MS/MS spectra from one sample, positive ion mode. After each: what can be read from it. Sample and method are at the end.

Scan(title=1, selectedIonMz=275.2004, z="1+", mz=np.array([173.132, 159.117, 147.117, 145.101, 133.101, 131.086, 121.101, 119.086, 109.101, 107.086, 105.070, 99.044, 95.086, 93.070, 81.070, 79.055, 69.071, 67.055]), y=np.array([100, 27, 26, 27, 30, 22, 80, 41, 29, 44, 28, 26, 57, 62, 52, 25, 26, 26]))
Composition C18H27O2+; not identified further. Confidence 1.00. Retention time: 556 s.
Annotated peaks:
  67.055: C5H7+
  69.071: C5H9+
  79.055: C6H7+
  81.070: C6H9+
  93.070: C7H9+
  95.086: C7H11+
  99.044: C5H7O2+
  105.070: C8H9+
  107.086: C8H11+
  109.101: C8H13+
  119.086: C9H11+
  173.132: C13H17+

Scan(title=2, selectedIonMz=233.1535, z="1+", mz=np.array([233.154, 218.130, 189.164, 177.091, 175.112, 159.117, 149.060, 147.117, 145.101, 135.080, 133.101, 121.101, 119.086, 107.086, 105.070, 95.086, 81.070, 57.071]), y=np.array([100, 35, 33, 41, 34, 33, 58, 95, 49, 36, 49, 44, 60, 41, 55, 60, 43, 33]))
Composition C15H21O2+; not identified further. Confidence 1.00. Retention time: 559 s.
Annotated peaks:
  57.071: C4H9+
  81.070: C6H9+
  95.086: C7H11+
  105.070: C8H9+
  107.086: C8H11+
  119.086: C9H11+
  135.080: C9H11O+
  149.060: C9H9O2+
  175.112: C12H15O+
  177.091: C11H13O2+
  189.164: C14H21+
  218.130: C14H18O2+•
  233.154: precursor

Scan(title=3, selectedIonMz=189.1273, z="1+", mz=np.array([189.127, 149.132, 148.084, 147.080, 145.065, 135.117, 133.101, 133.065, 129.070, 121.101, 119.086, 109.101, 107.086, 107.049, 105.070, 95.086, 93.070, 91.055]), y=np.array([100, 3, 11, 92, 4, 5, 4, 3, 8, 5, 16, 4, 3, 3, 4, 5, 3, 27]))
Composition C13H17O+; not identified further. Confidence 1.00. Retention time: 559 s.
Annotated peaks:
  91.055: C7H7+
  95.086: C7H11+
  119.086: C9H11+
  129.070: C10H9+
  135.117: C10H15+
  145.065: C10H9O+
  147.080: C10H11O+
  189.127: precursor

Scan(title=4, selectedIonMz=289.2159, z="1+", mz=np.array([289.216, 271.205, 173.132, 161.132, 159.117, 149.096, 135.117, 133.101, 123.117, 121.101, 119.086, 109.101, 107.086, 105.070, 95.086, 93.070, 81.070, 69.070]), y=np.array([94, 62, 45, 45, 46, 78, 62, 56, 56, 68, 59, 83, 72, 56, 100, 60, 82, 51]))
Composition C19H29O2+; not identified further. Confidence 1.00. Retention time: 560 s.
Annotated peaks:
  69.070: C5H9+
  81.070: C6H9+
  93.070: C7H9+
  95.086: C7H11+
  105.070: C8H9+
  107.086: C8H11+
  109.101: C8H13+
  119.086: C9H11+
  123.117: C9H15+
  135.117: C10H15+
  149.096: C10H13O+
  161.132: C12H17+
  173.132: C13H17+
  289.216: precursor

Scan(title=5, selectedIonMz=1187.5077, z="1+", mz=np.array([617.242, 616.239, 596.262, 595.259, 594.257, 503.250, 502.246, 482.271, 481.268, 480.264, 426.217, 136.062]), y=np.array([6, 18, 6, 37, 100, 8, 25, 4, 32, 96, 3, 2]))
No confident match or formula. Retention time: 560 s.

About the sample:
Source given for the study: environmental samples
Instrument: Q Exactive HF
Study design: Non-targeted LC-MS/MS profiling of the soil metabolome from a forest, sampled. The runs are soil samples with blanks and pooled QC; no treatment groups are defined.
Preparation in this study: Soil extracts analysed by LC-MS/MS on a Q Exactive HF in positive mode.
Material: forest soil
Setting: forest
Method: positive mode LC-MS/MS, Q Exactive HF
Title: Tuebingen Forest Soil Meta-Metabolome
MassIVE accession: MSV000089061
